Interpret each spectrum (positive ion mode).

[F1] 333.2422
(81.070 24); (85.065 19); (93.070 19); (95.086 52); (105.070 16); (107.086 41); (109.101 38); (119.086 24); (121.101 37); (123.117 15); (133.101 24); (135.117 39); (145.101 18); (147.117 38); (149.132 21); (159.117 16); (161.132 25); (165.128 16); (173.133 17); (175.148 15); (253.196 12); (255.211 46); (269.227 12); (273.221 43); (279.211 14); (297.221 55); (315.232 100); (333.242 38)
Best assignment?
Likely formula C21H32O3 ([M+H]+, ion C21H33O3+). It comes off at 287 s.
Structure candidates for C21H32O3 [M+H]+, most likely first: 0.24 Alfaxalone, CC(=O)C1CCC2C3CCC4CC(O)CCC4(C)C3C(=O)CC12C | 0.06 CC(=O)C1CCC2C3CCC4CCC(O)CC4(C)C3C(=O)CC12C | 0.05 CC(=O)C1CCC2C3CCC4CCCC(O)C4(C)C3C(=O)CC12C | 0.05 CC(=O)C1CCC2C3CCC4CC(O)C(=O)CC4(C)C3CCC12C | 0.03 CC(=O)C1CCC2(C)C(CCC3C4CCC(=O)OC4(C)CCC32)C1 (in silico) | 0.57 not listed
Assigned peaks: 333.242 C21H33O3+ precursor | 315.232 C21H31O2+ loss of H2O | 297.221 C21H29O+ loss of 2 H2O | 279.211 C21H27+ loss of 3 H2O | 273.221 C19H29O+ loss of C2H4O2 | 269.227 C20H29+ loss of CH2O2 + H2O | 255.211 C19H27+ loss of C2H6O3 | 253.196 C19H25+ loss of C2H8O3 | 175.148 C13H19+ | 173.133 C13H17+ | 165.128 C11H17O+ | 161.132 C12H17+ | 159.117 C12H15+ | 149.132 C11H17+ | 147.117 C11H15+ | 145.101 C11H13+ | 135.117 C10H15+ | 133.101 C10H13+ | 123.117 C9H15+ | 121.101 C9H13+ | 119.086 C9H11+ | 109.101 C8H13+ | 107.086 C8H11+ | 105.070 C8H9+ | 95.086 C7H11+ | 93.070 C7H9+ | 85.065 C5H9O+ | 81.070 C6H9+

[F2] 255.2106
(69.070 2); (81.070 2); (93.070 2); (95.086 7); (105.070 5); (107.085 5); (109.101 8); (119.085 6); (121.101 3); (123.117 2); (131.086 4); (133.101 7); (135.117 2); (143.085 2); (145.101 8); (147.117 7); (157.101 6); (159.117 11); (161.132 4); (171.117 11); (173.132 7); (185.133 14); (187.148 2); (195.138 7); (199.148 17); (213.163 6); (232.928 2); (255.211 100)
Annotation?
Ion formula C19H27+; adduct and structure open. It comes off at 288 s.
Assigned peaks: 255.211 C19H27+ precursor | 213.163 C16H21+ loss of C3H6 | 199.148 C15H19+ loss of C4H8 | 187.148 C14H19+ loss of C5H8 | 185.133 C14H17+ loss of C5H10 | 173.132 C13H17+ loss of C6H10 | 171.117 C13H15+ loss of C6H12 | 161.132 C12H17+ loss of C7H10 | 159.117 C12H15+ loss of C7H12 | 157.101 C12H13+ loss of C7H14 | 147.117 C11H15+ | 145.101 C11H13+ | 143.085 C11H11+ | 135.117 C10H15+ | 133.101 C10H13+ | 131.086 C10H11+ | 123.117 C9H15+ | 121.101 C9H13+ | 119.085 C9H11+ | 109.101 C8H13+ | 107.085 C8H11+ | 105.070 C8H9+ | 95.086 C7H11+ | 93.070 C7H9+ | 81.070 C6H9+ | 69.070 C5H9+

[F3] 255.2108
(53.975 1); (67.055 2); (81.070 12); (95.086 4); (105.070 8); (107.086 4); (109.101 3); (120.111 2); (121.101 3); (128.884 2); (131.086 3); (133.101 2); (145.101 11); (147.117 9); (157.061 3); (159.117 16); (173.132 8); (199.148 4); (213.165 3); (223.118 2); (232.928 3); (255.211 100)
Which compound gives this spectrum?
Ion formula C19H27+; adduct and structure open. Class: Steroids and steroid derivatives. It comes off at 270 s.
Structure candidates for C19H30O2 [M+H-2H2O]+, most likely first: 0.10 CC12C=CCC1C1C(O)CC3CC(O)CCC3(C)C1CC2 | 0.90 not listed
Assigned peaks: 255.211 C19H27+ precursor | 213.165 C16H21+ loss of C3H6 | 199.148 C15H19+ loss of C4H8 | 173.132 C13H17+ loss of C6H10 | 159.117 C12H15+ loss of C7H12 | 147.117 C11H15+ | 145.101 C11H13+ | 133.101 C10H13+ | 131.086 C10H11+ | 121.101 C9H13+ | 109.101 C8H13+ | 107.086 C8H11+ | 105.070 C8H9+ | 95.086 C7H11+ | 81.070 C6H9+ | 67.055 C5H7+

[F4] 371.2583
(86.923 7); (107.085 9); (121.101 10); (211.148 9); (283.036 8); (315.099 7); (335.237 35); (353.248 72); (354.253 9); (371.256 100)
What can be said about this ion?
Ion formula C24H35O3+; adduct and structure open. It comes off at 277 s.
Assigned peaks: 371.256 C24H35O3+ precursor | 353.248 C24H33O2+ loss of H2O | 335.237 C24H31O+ loss of 2 H2O | 211.148 C16H19+ | 121.101 C9H13+ | 107.085 C8H11+

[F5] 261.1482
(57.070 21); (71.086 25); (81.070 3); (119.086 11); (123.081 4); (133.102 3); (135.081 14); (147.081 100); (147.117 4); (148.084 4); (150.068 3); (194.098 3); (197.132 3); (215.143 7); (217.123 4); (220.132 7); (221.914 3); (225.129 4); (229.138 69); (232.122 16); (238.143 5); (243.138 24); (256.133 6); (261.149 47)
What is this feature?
Ion formula C16H21O3+; adduct and structure open. It comes off at 274 s.
Assigned peaks: 261.149 C16H21O3+ precursor | 243.138 C16H19O2+ loss of H2O | 215.143 C15H19O+ loss of CH2O2 | 147.081 C10H11O+ | 135.081 C9H11O+ | 123.081 C8H11O+ | 119.086 C9H11+ | 71.086 C5H11+ | 57.070 C4H9+

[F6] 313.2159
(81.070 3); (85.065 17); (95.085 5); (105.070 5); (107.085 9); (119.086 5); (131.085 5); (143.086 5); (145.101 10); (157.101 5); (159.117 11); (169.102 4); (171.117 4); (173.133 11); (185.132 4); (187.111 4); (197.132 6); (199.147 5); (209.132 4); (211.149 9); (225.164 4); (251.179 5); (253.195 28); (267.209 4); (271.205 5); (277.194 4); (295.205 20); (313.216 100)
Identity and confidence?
Ion formula C21H29O2+; adduct and structure open. It comes off at 261 s.
Structure candidates, most likely first: 0.10 dydrogesterone, CC(=O)C1CCC2C3C=CC4=CC(=O)CCC4(C)C3CCC12C as [M+H]+ | 0.07 11alpha,12alpha-Epoxy-5beta-pregnane-3,20-dione, CC(=O)C1CCC2C3CCC4CC(=O)CCC4(C)C3C3OC3C12C as [M+H-H2O]+ | 0.03 CC(=O)C1CCC2C3=CCC4CC(=O)CCC4(C)C3CC(O)C12C as [M+H-H2O]+ (in silico) | 0.80 not listed
Assigned peaks: 313.216 C21H29O2+ precursor | 295.205 C21H27O+ loss of H2O | 277.194 C21H25+ loss of 2 H2O | 271.205 C19H27O+ loss of C2H2O | 253.195 C19H25+ loss of C2H4O2 | 251.179 C19H23+ loss of C2H6O2 | 225.164 C17H21+ loss of C4H8O2 | 211.149 C16H19+ | 209.132 C16H17+ | 199.147 C15H19+ | 197.132 C15H17+ | 187.111 C13H15O+ | 185.132 C14H17+ | 173.133 C13H17+ | 171.117 C13H15+ | 169.102 C13H13+ | 159.117 C12H15+ | 157.101 C12H13+ | 145.101 C11H13+ | 143.086 C11H11+ | 131.085 C10H11+ | 119.086 C9H11+ | 107.085 C8H11+ | 105.070 C8H9+ | 95.085 C7H11+ | 85.065 C5H9O+ | 81.070 C6H9+

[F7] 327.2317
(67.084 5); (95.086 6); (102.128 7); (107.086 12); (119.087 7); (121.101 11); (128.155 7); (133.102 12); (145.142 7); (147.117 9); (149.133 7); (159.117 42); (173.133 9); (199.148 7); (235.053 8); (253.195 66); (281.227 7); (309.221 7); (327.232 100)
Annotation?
Ion formula C22H31O2+; adduct and structure open. It comes off at 250 s.
Assigned peaks: 327.232 C22H31O2+ precursor | 309.221 C22H29O+ loss of H2O | 281.227 C21H29+ loss of CH2O2 | 253.195 C19H25+ loss of C3H6O2 | 199.148 C15H19+ | 173.133 C13H17+ | 159.117 C12H15+ | 149.133 C11H17+ | 147.117 C11H15+ | 133.102 C10H13+ | 121.101 C9H13+ | 107.086 C8H11+ | 95.086 C7H11+

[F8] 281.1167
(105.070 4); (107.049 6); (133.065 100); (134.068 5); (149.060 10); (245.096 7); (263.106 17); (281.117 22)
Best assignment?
Ion formula C18H17O3+; adduct and structure open. Class: Furanoid lignans. It comes off at 255 s.
Assigned peaks: 281.117 C18H17O3+ precursor | 263.106 C18H15O2+ loss of H2O | 245.096 C18H13O+ loss of 2 H2O | 149.060 C9H9O2+ | 133.065 C9H9O+ | 107.049 C7H7O+

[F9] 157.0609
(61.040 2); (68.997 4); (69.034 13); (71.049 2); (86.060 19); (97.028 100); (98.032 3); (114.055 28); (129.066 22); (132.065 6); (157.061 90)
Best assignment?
Ion formula C6H9N2O3+; adduct and structure open. Class: Diazines. It comes off at 247 s.
Assigned peaks: 157.061 C6H9N2O3+ precursor | 129.066 C5H9N2O2+ loss of CO | 114.055 C5H8NO2+ loss of HNCO | 97.028 C5H5O2+ loss of CH4N2O | 86.060 C4H8NO+ loss of C2HNO2 | 69.034 C4H5O+ loss of C2H4N2O2 | 68.997 C3HO2+ loss of C3H8N2O

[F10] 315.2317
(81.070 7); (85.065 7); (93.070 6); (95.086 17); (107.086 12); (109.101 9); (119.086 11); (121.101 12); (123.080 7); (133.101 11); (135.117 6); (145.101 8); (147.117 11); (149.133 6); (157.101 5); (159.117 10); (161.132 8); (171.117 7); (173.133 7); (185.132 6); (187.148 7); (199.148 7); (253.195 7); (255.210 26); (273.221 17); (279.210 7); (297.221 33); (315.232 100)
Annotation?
Ion formula C21H31O2+; adduct and structure open. Class: Steroids and steroid derivatives. It comes off at 286 s.
Assigned peaks: 315.232 C21H31O2+ precursor | 297.221 C21H29O+ loss of H2O | 279.210 C21H27+ loss of 2 H2O | 273.221 C19H29O+ loss of C2H2O | 255.210 C19H27+ loss of C2H4O2 | 253.195 C19H25+ loss of C2H6O2 | 199.148 C15H19+ | 187.148 C14H19+ | 185.132 C14H17+ | 173.133 C13H17+ | 171.117 C13H15+ | 161.132 C12H17+ | 159.117 C12H15+ | 157.101 C12H13+ | 149.133 C11H17+ | 147.117 C11H15+ | 145.101 C11H13+ | 135.117 C10H15+ | 133.101 C10H13+ | 123.080 C8H11O+ | 121.101 C9H13+ | 119.086 C9H11+ | 109.101 C8H13+ | 107.086 C8H11+ | 95.086 C7H11+ | 93.070 C7H9+ | 85.065 C5H9O+ | 81.070 C6H9+

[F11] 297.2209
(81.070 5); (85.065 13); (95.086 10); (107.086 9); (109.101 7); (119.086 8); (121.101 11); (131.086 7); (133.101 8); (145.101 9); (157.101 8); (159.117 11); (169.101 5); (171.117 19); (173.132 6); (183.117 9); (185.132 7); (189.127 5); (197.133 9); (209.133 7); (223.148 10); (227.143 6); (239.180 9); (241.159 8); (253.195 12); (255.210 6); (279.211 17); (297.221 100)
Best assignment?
Ion formula C21H29O+; adduct and structure open. Class: Steroids and steroid derivatives. It comes off at 287 s.
Assigned peaks: 297.221 C21H29O+ precursor | 279.211 C21H27+ loss of H2O | 255.210 C19H27+ loss of C2H2O | 253.195 C19H25+ loss of C2H4O | 241.159 C17H21O+ loss of C4H8 | 239.180 C18H23+ loss of C3H6O | 227.143 C16H19O+ loss of C5H10 | 223.148 C17H19+ loss of C4H10O | 209.133 C16H17+ loss of C5H12O | 197.133 C15H17+ | 189.127 C13H17O+ | 185.132 C14H17+ | 183.117 C14H15+ | 173.132 C13H17+ | 171.117 C13H15+ | 169.101 C13H13+ | 159.117 C12H15+ | 157.101 C12H13+ | 145.101 C11H13+ | 133.101 C10H13+ | 131.086 C10H11+ | 121.101 C9H13+ | 119.086 C9H11+ | 109.101 C8H13+ | 107.086 C8H11+ | 95.086 C7H11+ | 85.065 C5H9O+ | 81.070 C6H9+

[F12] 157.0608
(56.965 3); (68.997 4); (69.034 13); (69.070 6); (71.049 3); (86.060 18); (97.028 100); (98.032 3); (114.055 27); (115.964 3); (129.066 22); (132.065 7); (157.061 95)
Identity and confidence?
Ion formula C6H9N2O3+; adduct and structure open. Class: Diazines. Possibly formed in the source. It comes off at 258 s.
Assigned peaks: 157.061 C6H9N2O3+ precursor | 129.066 C5H9N2O2+ loss of CO | 114.055 C5H8NO2+ loss of HNCO | 97.028 C5H5O2+ loss of CH4N2O | 86.060 C4H8NO+ loss of C2HNO2 | 69.070 C5H9+ loss of CN2O3 | 69.034 C4H5O+ loss of C2H4N2O2 | 68.997 C3HO2+ loss of C3H8N2O

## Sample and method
Source: Rattus
Instrument: Q Exactive
Preparation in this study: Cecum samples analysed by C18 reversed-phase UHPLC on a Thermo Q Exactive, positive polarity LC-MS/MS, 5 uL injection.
Material: cecum
Method: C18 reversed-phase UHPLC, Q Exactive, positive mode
Dataset: SEED - Rat Cecum
Repository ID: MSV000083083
